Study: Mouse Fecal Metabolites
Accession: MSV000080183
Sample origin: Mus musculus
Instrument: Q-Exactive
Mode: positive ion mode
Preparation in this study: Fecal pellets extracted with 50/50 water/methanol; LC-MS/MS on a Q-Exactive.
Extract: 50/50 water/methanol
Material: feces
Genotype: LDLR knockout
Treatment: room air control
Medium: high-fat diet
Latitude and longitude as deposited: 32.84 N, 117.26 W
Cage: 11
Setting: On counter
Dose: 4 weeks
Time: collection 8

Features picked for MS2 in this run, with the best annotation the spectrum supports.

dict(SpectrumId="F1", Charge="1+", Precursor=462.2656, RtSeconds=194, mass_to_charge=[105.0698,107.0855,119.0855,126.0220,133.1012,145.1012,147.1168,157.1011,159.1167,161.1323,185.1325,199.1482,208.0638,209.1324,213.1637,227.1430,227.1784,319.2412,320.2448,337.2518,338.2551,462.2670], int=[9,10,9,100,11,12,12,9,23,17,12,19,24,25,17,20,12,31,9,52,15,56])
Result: Level 3: related to the [M+H-2H2O]+ ion of Taurodeoxycholic acid, CC(CCC(=O)NCCS(=O)(=O)O)C1CCC2C3CCC4CC(O)CCC4(C)C3CC(O)C12C, with -H2 (-2.0157 Da). That gives C26H40NO4S+. The link is tentative.
Peak assignments: 105.0698 C8H9+; 107.0855 C8H11+; 119.0855 C9H11+; 126.0220 C2H8NO3S+; 133.1012 C10H13+; 145.1012 C11H13+; 147.1168 C11H15+; 157.1011 C12H13+; 159.1167 C12H15+; 161.1323 C12H17+; 185.1325 C14H17+; 199.1482 C15H19+; 208.0638 C7H14NO4S+; 209.1324 C16H17+; 213.1637 C16H21+; 227.1430 C16H19O+; 227.1784 C17H23+; 319.2412 C24H31+; 337.2518 C24H33O+; 462.2670 C26H40NO4S+ (precursor)

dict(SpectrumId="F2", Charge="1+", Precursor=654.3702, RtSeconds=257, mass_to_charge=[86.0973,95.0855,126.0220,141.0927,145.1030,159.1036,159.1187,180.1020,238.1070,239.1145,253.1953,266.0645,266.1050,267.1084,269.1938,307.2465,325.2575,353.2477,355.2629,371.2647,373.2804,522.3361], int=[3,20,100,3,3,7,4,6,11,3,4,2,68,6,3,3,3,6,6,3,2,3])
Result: Not annotated.

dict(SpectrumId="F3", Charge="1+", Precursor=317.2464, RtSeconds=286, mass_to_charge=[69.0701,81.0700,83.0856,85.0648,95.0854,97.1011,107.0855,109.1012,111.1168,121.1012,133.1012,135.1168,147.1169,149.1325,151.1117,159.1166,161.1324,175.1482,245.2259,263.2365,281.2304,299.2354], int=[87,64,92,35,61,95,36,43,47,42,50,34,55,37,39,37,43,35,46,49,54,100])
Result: The ion is C21H33O2+.
Peak assignments: 69.0701 C5H9+; 81.0700 C6H9+; 83.0856 C6H11+; 85.0648 C5H9O+; 95.0854 C7H11+; 97.1011 C7H13+; 107.0855 C8H11+; 109.1012 C8H13+; 111.1168 C8H15+; 121.1012 C9H13+; 133.1012 C10H13+; 135.1168 C10H15+; 147.1169 C11H15+; 149.1325 C11H17+; 151.1117 C10H15O+; 159.1166 C12H15+; 161.1324 C12H17+; 175.1482 C13H19+; 245.2259 C18H29+ (C3H4O2 lost); 263.2365 C18H31O+ (C3H2O lost); 299.2354 C21H31O+ (H2O lost)
